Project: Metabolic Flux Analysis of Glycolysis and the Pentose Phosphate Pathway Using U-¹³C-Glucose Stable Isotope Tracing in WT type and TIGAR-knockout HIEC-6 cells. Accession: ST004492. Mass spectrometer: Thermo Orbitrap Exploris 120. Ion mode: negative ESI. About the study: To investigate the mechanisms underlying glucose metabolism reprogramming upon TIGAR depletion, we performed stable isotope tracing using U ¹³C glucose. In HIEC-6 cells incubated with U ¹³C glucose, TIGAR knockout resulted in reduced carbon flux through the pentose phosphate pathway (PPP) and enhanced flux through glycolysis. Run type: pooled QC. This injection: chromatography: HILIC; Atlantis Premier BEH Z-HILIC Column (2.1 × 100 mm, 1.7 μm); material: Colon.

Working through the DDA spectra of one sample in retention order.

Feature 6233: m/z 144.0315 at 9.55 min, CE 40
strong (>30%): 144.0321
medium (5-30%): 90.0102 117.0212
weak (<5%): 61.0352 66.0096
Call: C6H2N5-; most likely C6H3N5 as [M-H]-. No structure assigned. Confidence 0.95.
Chance of each structure for C6H3N5 [M-H]-: 7H-purine-6-carbonitrile, N#Cc1ncnc2nc[nH]c12 11% | not listed 89%
Assigned peaks: 144.0321: C6H2N5- (precursor) | 90.0102: C4N3- (C2H2N2 lost)

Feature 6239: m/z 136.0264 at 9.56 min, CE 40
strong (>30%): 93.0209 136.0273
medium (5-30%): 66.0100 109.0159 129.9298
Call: C4H2N5O-; most likely C4H3N5O as [M-H]-. No structure assigned. Confidence 1.00.

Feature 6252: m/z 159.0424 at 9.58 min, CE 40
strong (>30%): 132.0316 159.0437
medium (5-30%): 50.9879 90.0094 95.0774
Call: C6H3N6-; most likely C6H4N6 as [M-H]-. No structure assigned. Confidence 0.91.
Chance of each structure for C6H4N6 [M-H]-: 4-amino-2H-pyrazolo[3,4-d]pyrimidine-3-carbonitrile, N#Cc1[nH]nc2ncnc(N)c12 48% | 6-aminopurine-7-carbonitrile, N#Cn1cnc2ncnc(N)c21 6% | Nc1nc2ncnc3ncn1c32 4% | not listed 42%
Assigned peaks: 159.0437: C6H3N6- (precursor) | 90.0094: C4N3- (C2H3N3 lost)

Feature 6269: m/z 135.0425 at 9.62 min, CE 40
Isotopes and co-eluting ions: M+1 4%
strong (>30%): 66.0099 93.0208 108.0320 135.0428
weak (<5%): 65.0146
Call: C4H3N6-; most likely C4H4N6 as [M-H]-. No structure assigned. Confidence 0.99.
Chance of each structure for C4H4N6 [M-H]-: [1,2,4]triazolo[1,5-a][1,3,5]triazin-7-amine, Nc1ncnc2ncnn12 8% | 4,6-diamino-1,3,5-triazine-2-carbonitrile, N#Cc1nc(N)nc(N)n1 4% | not listed 88%

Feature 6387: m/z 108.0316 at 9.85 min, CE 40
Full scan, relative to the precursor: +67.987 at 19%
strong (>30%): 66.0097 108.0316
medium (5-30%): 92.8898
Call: The ion is C3H2N5-. Possibly formed in the source. Confidence 0.90.

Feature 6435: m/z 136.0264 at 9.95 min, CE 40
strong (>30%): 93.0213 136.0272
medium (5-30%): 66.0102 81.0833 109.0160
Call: C4H2N5O-; most likely C4H3N5O as [M-H]-. No structure assigned. Confidence 1.00.
